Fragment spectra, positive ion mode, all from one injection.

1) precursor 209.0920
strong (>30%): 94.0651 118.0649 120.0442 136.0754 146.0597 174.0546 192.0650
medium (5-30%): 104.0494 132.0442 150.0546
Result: [M+H]+, C10H12N2O3, Nc1ccccc1C(=O)CC(N)C(=O)O, Kynurenine [level 2]. RT 2.1 min.

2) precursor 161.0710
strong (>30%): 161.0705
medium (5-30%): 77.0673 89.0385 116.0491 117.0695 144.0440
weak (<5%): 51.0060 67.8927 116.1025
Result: C9H9N2O+; most likely C9H8N2O as [M+H]+. No structure assigned. RT 2.2 min.

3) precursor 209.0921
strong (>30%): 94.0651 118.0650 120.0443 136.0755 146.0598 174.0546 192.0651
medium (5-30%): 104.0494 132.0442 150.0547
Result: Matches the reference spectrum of Kynurenine. Formula C10H12N2O3, ion [M+H]+, structure c1(C(=O)CC(N)C(=O)O)ccccc1N. No standard was run, so an isomer is possible. Belongs to Organic oxygen compounds / Organooxygen compounds. RT 1.9 min.

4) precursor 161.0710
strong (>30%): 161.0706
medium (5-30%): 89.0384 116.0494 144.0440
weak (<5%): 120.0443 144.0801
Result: Ion formula C9H9N2O+; adduct and structure open. Class: Quinolines and derivatives. RT 1.8 min.

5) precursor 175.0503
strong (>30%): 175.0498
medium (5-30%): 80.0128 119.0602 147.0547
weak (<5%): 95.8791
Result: Ion formula C9H7N2O2+; adduct and structure open. RT 1.8 min.
Ranked candidates for C9H6N2O2 [M+H]+: 0.31 Toluene diisocyanate, Cc1ccc(N=C=O)cc1N=C=O; 0.06 1-pyridin-4-ylpyrrole-2,5-dione, O=C1C=CC(=O)N1c1ccncc1; 0.05 6-methylquinoxaline-5,8-dione, CC1=CC(=O)c2nccnc2C1=O; 0.58 none of these

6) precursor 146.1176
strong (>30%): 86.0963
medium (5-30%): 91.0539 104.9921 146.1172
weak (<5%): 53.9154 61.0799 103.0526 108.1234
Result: Ion formula C7H16NO2+; adduct and structure open. Class: Carboxylic acids and derivatives. RT 2.4 min.

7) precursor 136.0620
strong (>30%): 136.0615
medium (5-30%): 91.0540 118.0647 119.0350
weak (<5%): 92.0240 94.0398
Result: Ion formula C5H6N5+; adduct and structure open. Class: Imidazopyrimidines. RT 2.0 min.

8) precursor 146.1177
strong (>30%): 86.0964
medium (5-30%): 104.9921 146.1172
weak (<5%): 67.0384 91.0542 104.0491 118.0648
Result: Ion formula C7H16NO2+; adduct and structure open. Class: Carboxylic acids and derivatives. RT 2.3 min.

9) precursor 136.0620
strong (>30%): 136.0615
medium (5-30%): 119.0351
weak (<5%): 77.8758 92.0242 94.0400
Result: Ion formula C5H6N5+; adduct and structure open. RT 2.3 min.

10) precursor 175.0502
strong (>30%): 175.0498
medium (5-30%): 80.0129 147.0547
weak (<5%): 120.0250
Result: C9H7N2O2+; most likely C9H6N2O2 as [M+H]+. No structure assigned. RT 1.7 min.
Ranked candidates for C9H6N2O2 [M+H]+: 0.43 Toluene diisocyanate, Cc1ccc(N=C=O)cc1N=C=O; 0.03 8-hydroxyquinoxaline-2-carbaldehyde, O=Cc1cnc2cccc(O)c2n1; 0.54 none of these

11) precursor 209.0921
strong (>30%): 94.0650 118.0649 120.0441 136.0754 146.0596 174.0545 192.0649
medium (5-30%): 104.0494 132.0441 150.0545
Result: Putatively Kynurenine (C10H12N2O3, [M+H]+): Nc1ccccc1C(=O)CC(N)C(=O)O No standard was run, so an isomer is possible. Belongs to Organooxygen compounds. RT 2.2 min.

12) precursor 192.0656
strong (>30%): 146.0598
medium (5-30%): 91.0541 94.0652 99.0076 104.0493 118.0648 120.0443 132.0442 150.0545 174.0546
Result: Ion formula C10H10NO3+; adduct and structure open. RT 1.8 min.

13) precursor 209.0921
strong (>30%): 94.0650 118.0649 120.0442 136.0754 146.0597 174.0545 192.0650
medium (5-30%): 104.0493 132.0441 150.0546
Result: Level 2: Kynurenine | C10H12N2O3 | [M+H]+ | Nc1ccccc1C(=O)CC(N)C(=O)O. (Organic oxygen compounds / Organooxygen compounds). RT 2.0 min.

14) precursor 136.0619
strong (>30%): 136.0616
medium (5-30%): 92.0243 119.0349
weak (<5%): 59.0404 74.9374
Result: Ion formula C5H6N5+; adduct and structure open. Class: Imidazopyrimidines. RT 3.6 min.

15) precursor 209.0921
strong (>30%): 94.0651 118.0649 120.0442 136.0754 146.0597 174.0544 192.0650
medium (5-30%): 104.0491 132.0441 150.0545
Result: Putatively Kynurenine (C10H12N2O3, [M+H]+): C(C(=O)c1ccccc1N)C(N)C(=O)O Stereochemistry is not determined. (Organooxygen compounds). RT 2.5 min.

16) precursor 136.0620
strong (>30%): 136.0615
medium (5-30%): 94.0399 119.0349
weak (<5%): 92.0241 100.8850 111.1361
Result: Ion formula C5H6N5+; adduct and structure open. Class: Imidazopyrimidines. RT 3.2 min.

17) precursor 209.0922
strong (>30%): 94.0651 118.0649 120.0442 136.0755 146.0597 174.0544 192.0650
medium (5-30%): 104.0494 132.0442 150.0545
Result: [M+H]+ of Kynurenine (C10H12N2O3); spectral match. Nc1ccccc1C(=O)CC(N)C(=O)O No standard was run, so an isomer is possible. RT 2.3 min.

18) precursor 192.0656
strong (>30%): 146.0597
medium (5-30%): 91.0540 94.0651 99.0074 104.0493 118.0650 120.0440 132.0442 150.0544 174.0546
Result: Ion formula C10H10NO3+; adduct and structure open. RT 1.9 min.

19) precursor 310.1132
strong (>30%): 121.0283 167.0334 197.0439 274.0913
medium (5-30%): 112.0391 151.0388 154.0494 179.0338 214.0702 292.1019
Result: Level 2: N-acetylneuraminate | C11H19NO9 | [M+H]+ | CC(=O)NC1C(O)CC(O)(C(=O)O)OC1C(O)C(O)CO Alternative with the same formula: Aceneuramic acid (CC(=O)NC(C(O)CC(=O)C(=O)O)C(O)C(O)C(O)CO). (Organic oxygen compounds > Organooxygen compounds). RT 3.4 min.

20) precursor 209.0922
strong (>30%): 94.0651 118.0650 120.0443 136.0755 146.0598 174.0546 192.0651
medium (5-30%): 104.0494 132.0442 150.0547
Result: Putatively Kynurenine (C10H12N2O3, [M+H]+): c1(N)ccccc1C(=O)CC(N)C(=O)O. RT 2.0 min.

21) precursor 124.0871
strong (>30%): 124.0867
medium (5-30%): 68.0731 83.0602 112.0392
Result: Ion formula C6H10N3+; adduct and structure open. RT 2.7 min.

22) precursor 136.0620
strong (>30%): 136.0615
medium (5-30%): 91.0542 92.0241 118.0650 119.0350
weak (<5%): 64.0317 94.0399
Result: Ion formula C5H6N5+; adduct and structure open. RT 1.8 min.

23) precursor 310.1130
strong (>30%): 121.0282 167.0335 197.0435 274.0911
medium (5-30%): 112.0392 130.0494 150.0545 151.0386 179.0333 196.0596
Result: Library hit: N-acetylneuraminate; C11H19NO9; [M+H]+; CC(=O)NC1C(O)CC(O)(C(=O)O)OC1C(O)C(O)CO. The isomer Aceneuramic acid (CC(=O)NC(C(O)CC(=O)C(=O)O)C(O)C(O)C(O)CO) fits about as well. RT 3.7 min.

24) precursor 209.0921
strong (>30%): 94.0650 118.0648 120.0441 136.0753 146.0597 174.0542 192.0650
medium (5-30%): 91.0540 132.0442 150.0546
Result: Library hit: Kynurenine; C10H12N2O3; [M+H]+; Nc1ccccc1C(=O)CC(N)C(=O)O. Belongs to Organooxygen compounds. RT 2.4 min.

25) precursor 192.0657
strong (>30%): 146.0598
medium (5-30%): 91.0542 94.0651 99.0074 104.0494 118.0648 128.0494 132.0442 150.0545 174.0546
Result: Ion formula C10H10NO3+; adduct and structure open. RT 2.0 min.

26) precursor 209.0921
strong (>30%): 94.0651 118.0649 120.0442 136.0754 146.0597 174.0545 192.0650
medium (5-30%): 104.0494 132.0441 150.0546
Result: [M+H]+ of Kynurenine (C10H12N2O3); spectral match. Nc1ccccc1C(=O)CC(N)C(=O)O Isomers are not excluded. Compound class: Organooxygen compounds. RT 1.8 min.

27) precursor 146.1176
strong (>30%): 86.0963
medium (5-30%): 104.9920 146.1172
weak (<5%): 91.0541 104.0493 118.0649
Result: Ion formula C7H16NO2+; adduct and structure open. RT 2.2 min.

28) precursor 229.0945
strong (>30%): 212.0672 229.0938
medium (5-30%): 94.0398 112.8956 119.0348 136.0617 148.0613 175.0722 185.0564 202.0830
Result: C9H9N8+; most likely C9H8N8 as [M+H]+. No structure assigned. Class: Imidazopyrimidines. RT 1.7 min.

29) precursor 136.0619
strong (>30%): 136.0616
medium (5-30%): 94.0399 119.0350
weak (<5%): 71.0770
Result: Ion formula C5H6N5+; adduct and structure open. RT 3.4 min.

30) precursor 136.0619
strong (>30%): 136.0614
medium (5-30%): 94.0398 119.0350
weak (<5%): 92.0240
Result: Ion formula C5H6N5+; adduct and structure open. RT 2.8 min.

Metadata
Mass spectrometer: Thermo Fusion
Method: positive ion mode
Run type: standard
Material: metabolite standards
Dataset: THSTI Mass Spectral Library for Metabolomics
